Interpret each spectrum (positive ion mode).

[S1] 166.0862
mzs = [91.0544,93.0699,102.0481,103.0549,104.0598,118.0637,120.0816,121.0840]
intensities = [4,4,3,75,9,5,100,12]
ann = ["C7H7+ benzyl/tropylium","C7H9+ from *Cc1ccccc1","","C8H7+ (CH5NO2 lost)","","C8H8N+ (CH4O2 lost)","C8H10N+ phenylalanine immonium",""]
Best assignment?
Phenylalanine, C9H11NO2, [M+H]+, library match (level 2). SMILES NC(Cc1ccccc1)C(=O)O. Observed at 32 s.

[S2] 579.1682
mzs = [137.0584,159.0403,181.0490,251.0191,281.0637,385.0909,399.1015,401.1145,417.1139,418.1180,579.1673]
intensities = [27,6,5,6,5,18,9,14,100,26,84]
ann = ["","C8H8NaO2+","","C11H7O7+","","","C19H20NaO8+","","C19H22NaO9+","","precursor"]
Which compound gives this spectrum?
C25H32NaO14+; most likely C25H32O14 as [M+Na]+. No structure assigned. Observed at 222 s.
Structure candidates for C25H32O14 [M+Na]+, most likely first: CC=C1C(OC2OC(CO)C(O)C(O)C2O)OC=C(C(=O)OC)C1CC(=O)OCC(O)c1ccc(O)c(O)c1 (9%); 10-Hydroxyoleuropein, COC(=O)C1=COC(OC2OC(CO)C(O)C(O)C2O)C(=CCO)C1CC(=O)OCCc1ccc(O)c(O)c1 (9%); not listed (82%)

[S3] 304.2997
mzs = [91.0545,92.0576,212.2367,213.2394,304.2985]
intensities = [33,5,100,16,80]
ann = ["C7H7+","","C14H30N+ (C7H8 lost)","","precursor"]
Which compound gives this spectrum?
Benzododecinium, CCCCCCCCCCCC[N+](C)(C)Cc1ccccc1 or a close isomer (C21H38N, [M]+). Observed at 447 s.
Structure candidates for C21H38N [M]+, most likely first: Benzododecinium, CCCCCCCCCCCC[N+](C)(C)Cc1ccccc1 (97%); not listed (3%)

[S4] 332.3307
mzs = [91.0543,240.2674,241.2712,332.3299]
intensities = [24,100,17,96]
ann = ["C7H7+","C16H34N+ (C7H8 lost)","","precursor"]
Which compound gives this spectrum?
Benzyl-dimethyl-tetradecylammonium, CCCCCCCCCCCCCC[N+](C)(C)Cc1ccccc1 or a close isomer (C23H42N, [M]+). Observed at 491 s.
Structure candidates for C23H42N [M]+, most likely first: Benzyl-dimethyl-tetradecylammonium, CCCCCCCCCCCCCC[N+](C)(C)Cc1ccccc1 (97%); not listed (3%)

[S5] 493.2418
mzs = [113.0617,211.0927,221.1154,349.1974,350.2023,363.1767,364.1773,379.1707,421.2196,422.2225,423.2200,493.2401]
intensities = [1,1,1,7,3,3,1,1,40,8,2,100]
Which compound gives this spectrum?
C24H38NaO9+; most likely C24H38O9 as [M+Na]+. No structure assigned. Observed at 497 s.
Structure candidates for C24H38O9 [M+Na]+, most likely first: C=CC(=O)OC(C)COCC(CC)(COCC(C)OC(=O)C=C)COCC(C)OC(=O)C=C (30%); C=CC(=O)OCCCOCC(CC)(COCCCOC(=O)C=C)COCCCOC(=O)C=C (16%); C=CC(=O)OCC(C)OCC(CC)(COC(C)COC(=O)C=C)COC(C)COC(=O)C=C (7%); C=CC(=O)OC(CC)OCC(CC)(COC(CC)OC(=O)C=C)COC(CC)OC(=O)C=C (4%); not listed (43%)

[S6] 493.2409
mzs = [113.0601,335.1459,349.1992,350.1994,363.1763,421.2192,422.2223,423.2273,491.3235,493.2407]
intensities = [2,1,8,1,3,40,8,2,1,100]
ann = ["C6H9O2+","","","","","","","","","precursor"]
Best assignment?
C24H38NaO9+; most likely C24H38O9 as [M+Na]+. No structure assigned. Observed at 499 s.
Structure candidates for C24H38O9 [M+Na]+, most likely first: C=CC(=O)OC(C)COCC(CC)(COCC(C)OC(=O)C=C)COCC(C)OC(=O)C=C (30%); C=CC(=O)OCCCOCC(CC)(COCCCOC(=O)C=C)COCCCOC(=O)C=C (16%); C=CC(=O)OCC(C)OCC(CC)(COC(C)COC(=O)C=C)COC(C)COC(=O)C=C (7%); C=CC(=O)OC(CC)OCC(CC)(COC(CC)OC(=O)C=C)COC(CC)OC(=O)C=C (4%); not listed (43%)

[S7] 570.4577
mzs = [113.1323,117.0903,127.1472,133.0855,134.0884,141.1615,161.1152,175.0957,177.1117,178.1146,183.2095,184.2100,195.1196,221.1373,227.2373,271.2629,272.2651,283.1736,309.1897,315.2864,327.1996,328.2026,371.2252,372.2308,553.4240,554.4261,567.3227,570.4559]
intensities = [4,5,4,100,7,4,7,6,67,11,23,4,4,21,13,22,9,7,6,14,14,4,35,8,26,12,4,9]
ann = ["C8H17+","C6H13O2+","C9H19+","C6H13O3+","","","C8H17O3+","C8H15O4+","","","C13H27+","","","C10H21O5+","C15H31O+","C17H35O2+","","C12H27O7+","C14H29O7+","","C14H31O8+","","C16H35O9+","","","","","precursor"]
Which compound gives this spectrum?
C29H64NO9+; most likely C29H60O9 as [M+NH4]+. No structure assigned. Observed at 533 s.
Structure candidates for C29H60O9 [M+NH4]+, most likely first: CCCCCCCCCCCCCOCCOCCOCCOCCOCCOCCOCCOCCO (28%); CC(C)CCCCCCCCCCOCCOCCOCCOCCOCCOCCOCCOCCO (10%); not listed (62%)

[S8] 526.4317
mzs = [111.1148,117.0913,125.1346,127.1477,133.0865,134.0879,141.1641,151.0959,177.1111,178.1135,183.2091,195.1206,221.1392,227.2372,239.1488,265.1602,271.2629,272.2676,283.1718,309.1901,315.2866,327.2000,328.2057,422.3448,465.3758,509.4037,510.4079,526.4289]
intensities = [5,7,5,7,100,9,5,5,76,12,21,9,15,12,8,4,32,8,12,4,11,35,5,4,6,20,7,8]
ann = ["","C6H13O2+","","C9H19+","","","C10H21+","C6H15O4+","","","C13H27+","C8H19O5+","","C15H31O+","C10H23O6+","","C17H35O2+","","","","","C14H31O8+","","","C25H53O7+ (C2H7NO lost)","C27H57O8+ (NH3 lost)","","precursor"]
Best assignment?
C27H60NO8+; most likely C27H56O8 as [M+NH4]+. No structure assigned. Observed at 535 s.
Structure candidates for C27H56O8 [M+NH4]+, most likely first: CCCCCCCCCCCCCOCCOCCOCCOCCOCCOCCOCCO (23%); CC(C)CCCCCCCCCCOCCOCCOCCOCCOCCOCCOCCO (15%); not listed (62%)

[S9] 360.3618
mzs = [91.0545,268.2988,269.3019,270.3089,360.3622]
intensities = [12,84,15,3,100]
ann = ["C7H7+","C18H38N+ (C7H8 lost)","","","precursor"]
Best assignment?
Cetalkonium, CCCCCCCCCCCCCCCC[N+](C)(C)Cc1ccccc1 or a close isomer (C25H46N, [M]+). Likely class: Benzene and substituted derivatives. Observed at 540 s.
Structure candidates for C25H46N [M]+, most likely first: Cetalkonium, CCCCCCCCCCCCCCCC[N+](C)(C)Cc1ccccc1 (97%); not listed (3%)

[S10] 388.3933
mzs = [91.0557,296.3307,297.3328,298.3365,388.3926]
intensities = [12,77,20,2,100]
ann = ["C7H7+","C20H42N+ (C7H8 lost)","","","precursor"]
Which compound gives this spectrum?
N-Benzyldimethylstearyl ammonium, CCCCCCCCCCCCCCCCCC[N+](C)(C)Cc1ccccc1 or a close isomer (C27H50N, [M]+). Likely class: Benzene and substituted derivatives. Observed at 582 s.
Structure candidates for C27H50N [M]+, most likely first: N-Benzyldimethylstearyl ammonium, CCCCCCCCCCCCCCCCCC[N+](C)(C)Cc1ccccc1 (94%); not listed (6%)

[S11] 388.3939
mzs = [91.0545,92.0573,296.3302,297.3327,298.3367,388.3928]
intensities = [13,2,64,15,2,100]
ann = ["C7H7+","","C20H42N+ (C7H8 lost)","","","precursor"]
Annotation?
N-Benzyldimethylstearyl ammonium, CCCCCCCCCCCCCCCCCC[N+](C)(C)Cc1ccccc1 or a close isomer (C27H50N, [M]+). Observed at 583 s.
Structure candidates for C27H50N [M]+, most likely first: N-Benzyldimethylstearyl ammonium, CCCCCCCCCCCCCCCCCC[N+](C)(C)Cc1ccccc1 (94%); not listed (6%)

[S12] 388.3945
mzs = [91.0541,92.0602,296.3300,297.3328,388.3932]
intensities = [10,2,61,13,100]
ann = ["C7H7+","","C20H42N+ (C7H8 lost)","","precursor"]
What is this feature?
N-Benzyldimethylstearyl ammonium, CCCCCCCCCCCCCCCCCC[N+](C)(C)Cc1ccccc1 or a close isomer (C27H50N, [M]+). Likely class: Benzene and substituted derivatives. Observed at 585 s.
Structure candidates for C27H50N [M]+, most likely first: N-Benzyldimethylstearyl ammonium, CCCCCCCCCCCCCCCCCC[N+](C)(C)Cc1ccccc1 (94%); not listed (6%)

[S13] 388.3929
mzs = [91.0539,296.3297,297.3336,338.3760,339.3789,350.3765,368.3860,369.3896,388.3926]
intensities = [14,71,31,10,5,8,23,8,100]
ann = ["C7H7+","C20H42N+ (C7H8 lost)","","C23H48N+ (C4H2 lost)","","C24H48N+ (C3H2 lost)","","","precursor"]
Identity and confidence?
N-Benzyldimethylstearyl ammonium, CCCCCCCCCCCCCCCCCC[N+](C)(C)Cc1ccccc1 or a close isomer (C27H50N, [M]+). Likely class: Benzene and substituted derivatives. Observed at 593 s.
Structure candidates for C27H50N [M]+, most likely first: N-Benzyldimethylstearyl ammonium, CCCCCCCCCCCCCCCCCC[N+](C)(C)Cc1ccccc1 (99%); not listed (1%)

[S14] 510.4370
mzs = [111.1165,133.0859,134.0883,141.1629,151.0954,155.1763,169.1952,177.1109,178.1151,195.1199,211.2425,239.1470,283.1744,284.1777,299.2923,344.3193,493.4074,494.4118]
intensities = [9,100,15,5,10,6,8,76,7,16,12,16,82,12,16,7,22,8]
ann = ["C8H15+","","","C10H21+","C6H15O4+","","C12H25+","","","","C15H31+","C10H23O6+","C12H27O7+","","","","C27H57O7+ (NH3 lost)",""]
Identity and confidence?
C27H60NO7+; most likely C27H56O7 as [M+NH4]+. No structure assigned. Observed at 594 s.
Structure candidates for C27H56O7 [M+NH4]+, most likely first: CCCCCCCCCCCCCCCOCCOCCOCCOCCOCCOCCO (45%); not listed (55%)

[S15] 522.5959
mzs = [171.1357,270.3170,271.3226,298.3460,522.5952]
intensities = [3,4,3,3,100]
ann = ["","C18H40N+","","C20H44N+","precursor"]
Which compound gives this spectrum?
Ion formula C36H76N+; adduct and structure open. Observed at 717 s.

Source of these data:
Species named by the depositors: Homo sapiens
Mass spectrometer: maXis
Material: child mattress dust
Health: no asthma
Project: Mattress Dust
Keywords: asthma
